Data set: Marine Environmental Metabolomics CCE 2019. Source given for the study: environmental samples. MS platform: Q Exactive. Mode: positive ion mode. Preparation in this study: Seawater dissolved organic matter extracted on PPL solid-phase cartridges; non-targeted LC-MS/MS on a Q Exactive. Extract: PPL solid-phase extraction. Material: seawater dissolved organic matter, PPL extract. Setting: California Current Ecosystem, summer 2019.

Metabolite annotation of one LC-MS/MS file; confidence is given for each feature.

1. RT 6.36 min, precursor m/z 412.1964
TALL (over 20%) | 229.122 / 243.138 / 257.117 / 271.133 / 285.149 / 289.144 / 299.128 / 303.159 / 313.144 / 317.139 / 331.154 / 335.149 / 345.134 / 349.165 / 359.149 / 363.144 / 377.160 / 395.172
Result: C20H30NO8+; most likely C20H26O8 as [M+NH4]+. No structure assigned. Estimated probability 0.96.
Peak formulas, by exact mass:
395.172 C20H27O8+
377.160 C20H25O7+
363.144 C19H23O7+
359.149 C20H23O6+
349.165 C19H25O6+
345.134 C19H21O6+
335.149 C18H23O6+
331.154 C19H23O5+
317.139 C18H21O5+
313.144 C19H21O4+
303.159 C18H23O4+
299.128 C18H19O4+
289.144 C17H21O4+
285.149 C18H21O3+
271.133 C17H19O3+
243.138 C16H19O2+
229.122 C15H17O2+

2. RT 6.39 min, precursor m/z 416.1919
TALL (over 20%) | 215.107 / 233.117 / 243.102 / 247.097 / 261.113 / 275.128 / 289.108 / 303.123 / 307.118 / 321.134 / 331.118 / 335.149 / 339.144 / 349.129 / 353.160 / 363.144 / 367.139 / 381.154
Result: C19H30NO9+; most likely C19H26O9 as [M+NH4]+. No structure assigned. Estimated probability 0.95.
Peak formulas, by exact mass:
381.154 C19H25O8+
367.139 C18H23O8+
353.160 C18H25O7+
349.129 C18H21O7+
339.144 C17H23O7+
335.149 C18H23O6+
331.118 C18H19O6+
321.134 C17H21O6+
307.118 C16H19O6+
303.123 C17H19O5+
289.108 C16H17O5+
275.128 C16H19O4+
233.117 C14H17O3+
215.107 C14H15O2+

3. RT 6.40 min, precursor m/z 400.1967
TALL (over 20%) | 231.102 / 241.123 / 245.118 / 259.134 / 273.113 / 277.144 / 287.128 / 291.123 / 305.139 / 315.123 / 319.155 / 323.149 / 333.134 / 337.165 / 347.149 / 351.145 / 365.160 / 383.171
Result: C19H30NO8+; most likely C19H26O8 as [M+NH4]+. No structure assigned. Estimated probability 0.99.
Peak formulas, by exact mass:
383.171 C19H27O8+
365.160 C19H25O7+
351.145 C18H23O7+
347.149 C19H23O6+
337.165 C18H25O6+
333.134 C18H21O6+
323.149 C17H23O6+
319.155 C18H23O5+
315.123 C18H19O5+
305.139 C17H21O5+
291.123 C16H19O5+
287.128 C17H19O4+
277.144 C16H21O4+
273.113 C16H17O4+
259.134 C16H19O3+
241.123 C16H17O2+

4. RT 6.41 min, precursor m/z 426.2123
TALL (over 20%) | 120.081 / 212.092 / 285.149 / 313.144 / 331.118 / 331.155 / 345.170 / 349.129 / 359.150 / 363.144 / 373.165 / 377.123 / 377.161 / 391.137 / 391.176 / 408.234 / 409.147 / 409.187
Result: Ion formula C21H32NO8+; adduct and structure open. Estimated probability 1.00.
Peak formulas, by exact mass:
409.187 C21H29O8+
391.176 C21H27O7+
377.161 C20H25O7+
373.165 C21H25O6+
363.144 C19H23O7+
359.150 C20H23O6+
349.129 C18H21O7+
345.170 C20H25O5+
331.155 C19H23O5+
331.118 C18H19O6+
313.144 C19H21O4+
285.149 C18H21O3+
212.092 C10H14NO4+

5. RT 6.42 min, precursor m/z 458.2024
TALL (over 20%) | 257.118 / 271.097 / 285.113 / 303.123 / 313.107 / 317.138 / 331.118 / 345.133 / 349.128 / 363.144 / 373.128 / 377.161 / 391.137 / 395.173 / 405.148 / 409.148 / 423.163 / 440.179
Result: C21H32NO10+; most likely C21H28O10 as [M+NH4]+. No structure assigned. Estimated probability 0.96.
Peak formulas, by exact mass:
377.161 C20H25O7+
363.144 C19H23O7+
345.133 C19H21O6+
331.118 C18H19O6+
317.138 C18H21O5+
313.107 C18H17O5+

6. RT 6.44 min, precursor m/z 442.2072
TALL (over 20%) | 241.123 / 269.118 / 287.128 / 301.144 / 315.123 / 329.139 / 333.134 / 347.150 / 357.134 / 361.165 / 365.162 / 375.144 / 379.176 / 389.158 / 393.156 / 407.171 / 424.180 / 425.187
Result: C21H32NO9+; most likely C21H28O9 as [M+NH4]+. No structure assigned. Estimated probability 0.98.
Peak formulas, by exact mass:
407.171 C21H27O8+
393.156 C20H25O8+
379.176 C20H27O7+
375.144 C20H23O7+
361.165 C20H25O6+
357.134 C20H21O6+
347.150 C19H23O6+
333.134 C18H21O6+
329.139 C19H21O5+
315.123 C18H19O5+
301.144 C18H21O4+
241.123 C16H17O2+

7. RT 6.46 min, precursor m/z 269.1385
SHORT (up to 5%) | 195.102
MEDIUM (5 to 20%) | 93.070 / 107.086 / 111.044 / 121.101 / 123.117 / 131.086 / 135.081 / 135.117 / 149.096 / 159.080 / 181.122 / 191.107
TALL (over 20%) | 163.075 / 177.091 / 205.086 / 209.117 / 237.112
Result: C14H21O5+; most likely C14H20O5 as [M+H]+. No structure assigned. Estimated probability 0.97.
Peak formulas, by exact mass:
237.112 C13H17O4+
209.117 C12H17O3+
205.086 C12H13O3+
195.102 C11H15O3+
191.107 C12H15O2+
181.122 C11H17O2+
177.091 C11H13O2+
163.075 C10H11O2+
159.080 C11H11O+
149.096 C10H13O+
135.117 C10H15+
135.081 C9H11O+
131.086 C10H11+
123.117 C9H15+
121.101 C9H13+
111.044 C6H7O2+
107.086 C8H11+
93.070 C7H9+

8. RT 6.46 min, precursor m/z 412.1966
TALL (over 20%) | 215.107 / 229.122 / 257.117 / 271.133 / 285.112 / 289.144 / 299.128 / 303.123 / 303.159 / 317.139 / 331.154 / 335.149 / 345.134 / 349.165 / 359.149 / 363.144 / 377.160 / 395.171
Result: C20H30NO8+; most likely C20H26O8 as [M+NH4]+. No structure assigned. Estimated probability 0.97.
Peak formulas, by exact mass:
395.171 C20H27O8+
377.160 C20H25O7+
363.144 C19H23O7+
359.149 C20H23O6+
349.165 C19H25O6+
345.134 C19H21O6+
335.149 C18H23O6+
331.154 C19H23O5+
317.139 C18H21O5+
303.159 C18H23O4+
303.123 C17H19O5+
299.128 C18H19O4+
289.144 C17H21O4+
285.112 C17H17O4+
271.133 C17H19O3+
229.122 C15H17O2+
215.107 C14H15O2+

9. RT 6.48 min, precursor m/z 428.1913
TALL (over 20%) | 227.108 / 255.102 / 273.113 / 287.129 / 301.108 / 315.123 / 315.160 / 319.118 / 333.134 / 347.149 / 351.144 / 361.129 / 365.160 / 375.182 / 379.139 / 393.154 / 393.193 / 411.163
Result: C20H30NO9+; most likely C20H26O9 as [M+NH4]+. No structure assigned. Estimated probability 0.96.
Peak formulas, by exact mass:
393.154 C20H25O8+
379.139 C19H23O8+
365.160 C19H25O7+
361.129 C19H21O7+
351.144 C18H23O7+
347.149 C19H23O6+
333.134 C18H21O6+
319.118 C17H19O6+
315.160 C19H23O4+
315.123 C18H19O5+
301.108 C17H17O5+
287.129 C17H19O4+
227.108 C15H15O2+

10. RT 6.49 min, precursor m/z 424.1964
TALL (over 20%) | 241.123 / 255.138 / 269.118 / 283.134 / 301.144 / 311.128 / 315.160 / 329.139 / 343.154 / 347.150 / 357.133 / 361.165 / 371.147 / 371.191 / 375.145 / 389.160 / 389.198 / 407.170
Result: C21H30NO8+; most likely C21H26O8 as [M+NH4]+. No structure assigned. Estimated probability 0.94.
Peak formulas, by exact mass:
407.170 C21H27O8+
389.160 C21H25O7+
375.145 C20H23O7+
361.165 C20H25O6+
357.133 C20H21O6+
347.150 C19H23O6+
343.154 C20H23O5+
329.139 C19H21O5+
315.160 C19H23O4+
311.128 C19H19O4+
301.144 C18H21O4+
283.134 C18H19O3+
255.138 C17H19O2+
241.123 C16H17O2+

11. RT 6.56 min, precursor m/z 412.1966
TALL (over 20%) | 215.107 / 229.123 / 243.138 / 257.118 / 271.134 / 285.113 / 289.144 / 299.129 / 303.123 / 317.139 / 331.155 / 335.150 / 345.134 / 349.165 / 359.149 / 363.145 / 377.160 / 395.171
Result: C20H30NO8+; most likely C20H26O8 as [M+NH4]+. No structure assigned. Estimated probability 0.98.
Peak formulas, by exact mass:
395.171 C20H27O8+
377.160 C20H25O7+
363.145 C19H23O7+
359.149 C20H23O6+
349.165 C19H25O6+
345.134 C19H21O6+
335.150 C18H23O6+
331.155 C19H23O5+
317.139 C18H21O5+
303.123 C17H19O5+
299.129 C18H19O4+
289.144 C17H21O4+
285.113 C17H17O4+
271.134 C17H19O3+
243.138 C16H19O2+
229.123 C15H17O2+
215.107 C14H15O2+

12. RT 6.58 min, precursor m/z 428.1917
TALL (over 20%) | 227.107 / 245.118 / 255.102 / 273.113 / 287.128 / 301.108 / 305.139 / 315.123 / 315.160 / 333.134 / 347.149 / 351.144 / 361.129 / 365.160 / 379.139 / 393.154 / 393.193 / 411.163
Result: C20H30NO9+; most likely C20H26O9 as [M+NH4]+. No structure assigned. Estimated probability 0.95.
Peak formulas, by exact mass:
393.154 C20H25O8+
379.139 C19H23O8+
365.160 C19H25O7+
361.129 C19H21O7+
351.144 C18H23O7+
347.149 C19H23O6+
333.134 C18H21O6+
315.160 C19H23O4+
315.123 C18H19O5+
305.139 C17H21O5+
301.108 C17H17O5+
287.128 C17H19O4+
245.118 C15H17O3+
227.107 C15H15O2+

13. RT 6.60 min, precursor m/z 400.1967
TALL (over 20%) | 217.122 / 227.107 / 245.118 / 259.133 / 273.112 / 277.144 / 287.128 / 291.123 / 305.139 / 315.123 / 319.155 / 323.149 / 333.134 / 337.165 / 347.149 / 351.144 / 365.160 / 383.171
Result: Ion formula C19H30NO8+; adduct and structure open. Estimated probability 1.00.
Peak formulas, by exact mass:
383.171 C19H27O8+
365.160 C19H25O7+
351.144 C18H23O7+
347.149 C19H23O6+
337.165 C18H25O6+
333.134 C18H21O6+
323.149 C17H23O6+
319.155 C18H23O5+
315.123 C18H19O5+
305.139 C17H21O5+
291.123 C16H19O5+
287.128 C17H19O4+
277.144 C16H21O4+
273.112 C16H17O4+
259.133 C16H19O3+
217.122 C14H17O2+

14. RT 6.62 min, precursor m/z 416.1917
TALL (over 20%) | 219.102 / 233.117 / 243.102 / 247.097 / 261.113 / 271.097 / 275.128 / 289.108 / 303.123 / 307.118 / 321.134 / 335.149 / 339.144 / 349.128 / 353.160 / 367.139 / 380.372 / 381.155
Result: C19H30NO9+; most likely C19H26O9 as [M+NH4]+. No structure assigned. Estimated probability 0.98.
Peak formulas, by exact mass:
381.155 C19H25O8+
367.139 C18H23O8+
353.160 C18H25O7+
349.128 C18H21O7+
339.144 C17H23O7+
335.149 C18H23O6+
321.134 C17H21O6+
307.118 C16H19O6+
303.123 C17H19O5+
289.108 C16H17O5+
275.128 C16H19O4+
271.097 C16H15O4+
233.117 C14H17O3+
219.102 C13H15O3+

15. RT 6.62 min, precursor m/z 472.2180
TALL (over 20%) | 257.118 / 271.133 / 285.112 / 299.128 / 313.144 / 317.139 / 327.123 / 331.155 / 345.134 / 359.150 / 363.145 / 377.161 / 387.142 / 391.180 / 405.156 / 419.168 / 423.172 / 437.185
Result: C22H34NO10+; most likely C22H30O10 as [M+NH4]+. No structure assigned. Estimated probability 0.96.
Peak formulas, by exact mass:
405.156 C21H25O8+
377.161 C20H25O7+
363.145 C19H23O7+
359.150 C20H23O6+
345.134 C19H21O6+
331.155 C19H23O5+
327.123 C19H19O5+
313.144 C19H21O4+
257.118 C16H17O3+

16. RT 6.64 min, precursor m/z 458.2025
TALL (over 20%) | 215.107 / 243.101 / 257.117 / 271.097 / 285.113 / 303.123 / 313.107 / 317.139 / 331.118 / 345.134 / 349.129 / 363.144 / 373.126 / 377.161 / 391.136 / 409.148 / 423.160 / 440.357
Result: C21H32NO10+; most likely C21H28O10 as [M+NH4]+. No structure assigned. Estimated probability 0.97.
Peak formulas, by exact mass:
377.161 C20H25O7+
363.144 C19H23O7+
349.129 C18H21O7+
345.134 C19H21O6+
331.118 C18H19O6+
317.139 C18H21O5+
313.107 C18H17O5+
243.101 C15H15O3+
215.107 C14H15O2+

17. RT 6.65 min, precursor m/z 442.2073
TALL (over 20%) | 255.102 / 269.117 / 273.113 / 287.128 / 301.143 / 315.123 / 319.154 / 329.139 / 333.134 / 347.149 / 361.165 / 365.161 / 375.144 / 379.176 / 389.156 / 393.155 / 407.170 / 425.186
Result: C21H32NO9+; most likely C21H28O9 as [M+NH4]+. No structure assigned. Estimated probability 0.98.
Peak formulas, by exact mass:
407.170 C21H27O8+
393.155 C20H25O8+
379.176 C20H27O7+
375.144 C20H23O7+
365.161 C19H25O7+
361.165 C20H25O6+
347.149 C19H23O6+
333.134 C18H21O6+
329.139 C19H21O5+
319.154 C18H23O5+
315.123 C18H19O5+
301.143 C18H21O4+

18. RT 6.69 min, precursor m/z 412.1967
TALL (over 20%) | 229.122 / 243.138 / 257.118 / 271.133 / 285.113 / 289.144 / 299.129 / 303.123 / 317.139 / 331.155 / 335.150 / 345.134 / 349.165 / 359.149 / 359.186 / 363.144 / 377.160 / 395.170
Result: Ion formula C20H30NO8+; adduct and structure open. Estimated probability 1.00.
Peak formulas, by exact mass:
395.170 C20H27O8+
377.160 C20H25O7+
363.144 C19H23O7+
359.149 C20H23O6+
349.165 C19H25O6+
345.134 C19H21O6+
335.150 C18H23O6+
331.155 C19H23O5+
317.139 C18H21O5+
303.123 C17H19O5+
299.129 C18H19O4+
289.144 C17H21O4+
285.113 C17H17O4+
271.133 C17H19O3+
243.138 C16H19O2+
229.122 C15H17O2+

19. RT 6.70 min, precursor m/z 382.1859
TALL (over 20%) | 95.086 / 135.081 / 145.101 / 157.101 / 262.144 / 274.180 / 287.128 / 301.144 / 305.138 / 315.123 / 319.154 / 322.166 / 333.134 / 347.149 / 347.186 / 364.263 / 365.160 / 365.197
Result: Ion formula C19H28NO7+; adduct and structure open. Estimated probability 1.00.
Peak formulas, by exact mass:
365.160 C19H25O7+
347.149 C19H23O6+
333.134 C18H21O6+
322.166 C17H24NO5+
319.154 C18H23O5+
315.123 C18H19O5+
305.138 C17H21O5+
301.144 C18H21O4+
287.128 C17H19O4+
274.180 C17H24NO2+
262.144 C15H20NO3+
157.101 C12H13+
135.081 C9H11O+
95.086 C7H11+

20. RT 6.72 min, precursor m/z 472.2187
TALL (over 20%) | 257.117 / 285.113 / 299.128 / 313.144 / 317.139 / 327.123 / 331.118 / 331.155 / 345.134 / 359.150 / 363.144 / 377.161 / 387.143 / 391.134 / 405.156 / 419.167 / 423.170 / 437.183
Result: C22H34NO10+; most likely C22H30O10 as [M+NH4]+. No structure assigned. Estimated probability 0.96.
Peak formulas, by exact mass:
437.183 C22H29O9+
405.156 C21H25O8+
377.161 C20H25O7+
363.144 C19H23O7+
359.150 C20H23O6+
345.134 C19H21O6+
331.155 C19H23O5+
327.123 C19H19O5+
313.144 C19H21O4+
257.117 C16H17O3+
